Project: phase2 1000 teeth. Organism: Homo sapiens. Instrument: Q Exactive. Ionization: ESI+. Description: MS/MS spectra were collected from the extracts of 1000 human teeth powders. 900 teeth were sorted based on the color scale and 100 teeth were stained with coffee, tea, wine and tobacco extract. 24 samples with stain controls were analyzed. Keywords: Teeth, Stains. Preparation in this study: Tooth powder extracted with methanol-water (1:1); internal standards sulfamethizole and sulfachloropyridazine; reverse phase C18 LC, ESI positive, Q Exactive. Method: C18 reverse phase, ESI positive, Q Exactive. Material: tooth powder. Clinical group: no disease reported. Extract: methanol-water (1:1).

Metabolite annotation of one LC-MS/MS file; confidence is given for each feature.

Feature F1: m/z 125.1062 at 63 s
• 82.0646 → 100 <C5H8N+ loss of C2H5N>
• 108.0435 → 69
• 125.1063 → 53 <C7H13N2+ (precursor)>
• 80.0490 → 7 <C5H6N+ loss of C2H7N>
• 97.0752 → 3
• 94.0280 → 1
Result: The ion is C7H13N2+.

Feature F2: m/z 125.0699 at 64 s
• 82.0646 → 100 <C5H8N+ loss of HNCO>
• 108.0435 → 71 <C6H6NO+ loss of NH3>
• 125.0699 → 26 <C6H9N2O+ (precursor)>
• 80.0490 → 5 <C5H6N+ loss of CH3NO>
• 97.0752 → 2
Result: Ion C6H9N2O+, likely [M+H]+ of C6H8N2O; structure open.

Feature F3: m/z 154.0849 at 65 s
• 154.0851 → 100 <C8H12NO2+ (precursor)>
• 112.0747 → 22 <C6H10NO+ loss of C2H2O>
• 126.0903 → 20 <C7H12NO+ loss of CO>
• 84.0802 → 13 <C5H10N+ loss of C3H2O2>
• 136.0746 → 9 <C8H10NO+ loss of H2O>
• 110.0593 → 3 <C6H8NO+ loss of C2H4O>
• 108.0798 → 3 <C7H10N+ loss of CH2O2>
• 98.0957 → 2 <C6H12N+ loss of C2O2>
• 82.0645 → 2 <C5H8N+ loss of C3H4O2>
• 85.0278 → 2 <C4H5O2+ loss of C4H7N>
• 83.0486 → 2 <C5H7O+ loss of C3H5NO>
• 80.0489 → 2 <C5H6N+ loss of C3H6O2>
• 109.0639 → 1 <C7H9O+ loss of CH3NO>
• 96.0435 → 1 <C5H6NO+ loss of C3H6O>
• 98.0592 → 1 <C5H8NO+ loss of C3H4O>
• 109.0753 → 1
• 94.0643 → 1 <C6H8N+ loss of C2H4O2>
• 100.0747 → 1 <C5H10NO+ loss of C3H2O>
• 86.0788 → 1
• 85.0755 → 1
• 95.0485 → 1 <C6H7O+ loss of C2H5NO>
• 111.0989 → 1
• 139.0816 → 1
• 112.0385 → 1 <C5H6NO2+ loss of C3H6>
• 108.0433 → 1 <C6H6NO+ loss of C2H6O>
• 113.0590 → 1 <C6H9O2+ loss of C2H3N>
• 81.0693 → 1 <C6H9+ loss of C2H3NO2>
• 137.1062 → 1
• 84.0439 → 1 <C4H6NO+ loss of C4H6O>
• 137.0586 → 1
• 126.0539 → 1
• 127.0855 → 1
• 109.0836 → 1
• 97.0639 → 1
• 95.0314 → 1
• 109.9578 → 1
Result: The ion is C8H12NO2+.

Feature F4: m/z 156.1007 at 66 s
• 156.1007 → 100 <C8H14NO2+ (precursor)>
• 138.0902 → 23 <C8H12NO+ loss of H2O>
• 114.0904 → 12 <C6H12NO+ loss of C2H2O>
• 86.0958 → 12 <C5H12N+ loss of C3H2O2>
• 98.0592 → 12 <C5H8NO+ loss of C3H6O>
• 86.0594 → 11 <C4H8NO+ loss of C4H6O>
• 110.0956 → 5 <C7H12N+ loss of CH2O2>
• 124.0747 → 4 <C7H10NO+ loss of CH4O>
• 125.0586 → 3 <C7H9O2+ loss of CH5N>
• 96.0800 → 3 <C6H10N+ loss of C2H4O2>
• 97.0640 → 3 <C6H9O+ loss of C2H5NO>
• 112.0747 → 3 <C6H10NO+ loss of C2H4O>
• 128.1170 → 3
• 128.1059 → 3 <C7H14NO+ loss of CO>
• 114.0541 → 2 <C5H8NO2+ loss of C3H6>
• 111.0794 → 2 <C7H11O+ loss of CH3NO>
• 100.0749 → 2 <C5H10NO+ loss of C3H4O>
• 99.0434 → 2 <C5H7O2+ loss of C3H7N>
• 95.0847 → 2 <C7H11+ loss of CH3NO2>
• 139.0741 → 2 <C8H11O2+ loss of NH3>
• 110.0591 → 2 <C6H8NO+ loss of C2H6O>
• 85.0642 → 2 <C5H9O+ loss of C3H5NO>
• 93.0692 → 2 <C7H9+ loss of CH5NO2>
• 96.0436 → 2 <C5H6NO+ loss of C3H8O>
• 82.0646 → 2 <C5H8N+ loss of C3H6O2>
• 85.0279 → 2 <C4H5O2+ loss of C4H9N>
• 88.0749 → 2 <C4H10NO+ loss of C4H4O>
• 84.0802 → 1 <C5H10N+ loss of C3H4O2>
• 100.0942 → 1
• 83.0486 → 1
• 128.0696 → 1
• 138.0538 → 1
• 99.0909 → 1
• 84.0438 → 1
• 87.0909 → 1
• 81.0694 → 1
Result: Ion C8H14NO2+, likely [M+H]+ of C8H13NO2; structure open.

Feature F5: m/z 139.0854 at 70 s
• 139.0854 → 100 <C7H11N2O+ (precursor)>
• 83.0598 → 31 <C4H7N2+ loss of C3H4O>
• 110.0829 → 12
• 96.0799 → 11 <C6H10N+ loss of HNCO>
• 94.0643 → 10 <C6H8N+ loss of CH3NO>
• 84.0802 → 8 <C5H10N+ loss of C2HNO>
• 111.0908 → 7 <C6H11N2+ loss of CO>
• 109.0751 → 6 <C6H9N2+ loss of CH2O>
• 97.0752 → 3 <C5H9N2+ loss of C2H2O>
• 124.0620 → 2
• 122.0591 → 2 <C7H8NO+ loss of NH3>
• 97.0390 → 2 <C4H5N2O+ loss of C3H6>
• 96.0674 → 2
• 112.0747 → 2 <C6H10NO+ loss of HCN>
• 97.0642 → 2 <C6H9O+ loss of CH2N2>
• 80.0489 → 1 <C5H6N+ loss of C2H5NO>
• 111.0543 → 1 <C5H7N2O+ loss of C2H4>
• 93.0690 → 1
Result: The ion is C7H11N2O+.

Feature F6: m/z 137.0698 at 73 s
• 119.0594 → 100 <C7H7N2+ loss of H2O>
• 137.0697 → 73 <C7H9N2O+ (precursor)>
• 124.0383 → 29
• 96.0436 → 29 <C5H6NO+ loss of C2H3N>
• 110.0591 → 18 <C6H8NO+ loss of HCN>
• 95.0596 → 15 <C5H7N2+ loss of C2H2O>
• 109.0752 → 7 <C6H9N2+ loss of CO>
• 109.0639 → 6
• 96.0799 → 4
• 81.0442 → 4
• 81.0693 → 3
• 122.0828 → 2
• 120.0798 → 2
• 79.0538 → 1
• 92.0567 → 1
• 92.0486 → 1
• 97.0515 → 1
• 78.0332 → 1
• 94.0280 → 1
• 82.0646 → 1
• 80.0489 → 1
• 81.0567 → 1
Result: The ion is C7H9N2O+.

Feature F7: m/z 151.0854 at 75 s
• 151.0854 → 100 <C8H11N2O+ (precursor)>
• 82.0646 → 64 <C5H8N+ loss of C3H3NO>
• 110.0592 → 16 <C6H8NO+ loss of C2H3N>
• 134.0953 → 10
• 123.0906 → 4 <C7H11N2+ loss of CO>
• 134.0589 → 4 <C8H8NO+ loss of NH3>
• 106.0642 → 4 <C7H8N+ loss of CH3NO>
• 109.0752 → 4 <C6H9N2+ loss of C2H2O>
• 108.0799 → 3 <C7H10N+ loss of HNCO>
• 133.0748 → 2
• 80.0490 → 2
• 95.0596 → 2
• 124.0746 → 1
• 111.0432 → 1
• 106.0722 → 1
• 123.0544 → 1
• 117.0689 → 1
• 79.0538 → 1
• 97.0752 → 1
• 96.0800 → 1
• 136.0983 → 1
Result: The ion is C8H11N2O+.

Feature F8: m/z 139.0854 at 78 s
• 139.0853 → 100 <C7H11N2O+ (precursor)>
• 94.0643 → 61 <C6H8N+ loss of CH3NO>
• 96.0673 → 4
• 83.0598 → 4 <C4H7N2+ loss of C3H4O>
• 111.0908 → 4 <C6H11N2+ loss of CO>
• 124.0620 → 3
• 121.0749 → 2
• 97.0751 → 1
• 112.0748 → 1
• 96.0436 → 1
• 84.0803 → 1
• 98.0955 → 1
• 111.0542 → 1
• 93.0689 → 1
• 96.0800 → 1
Result: The ion is C7H11N2O+.
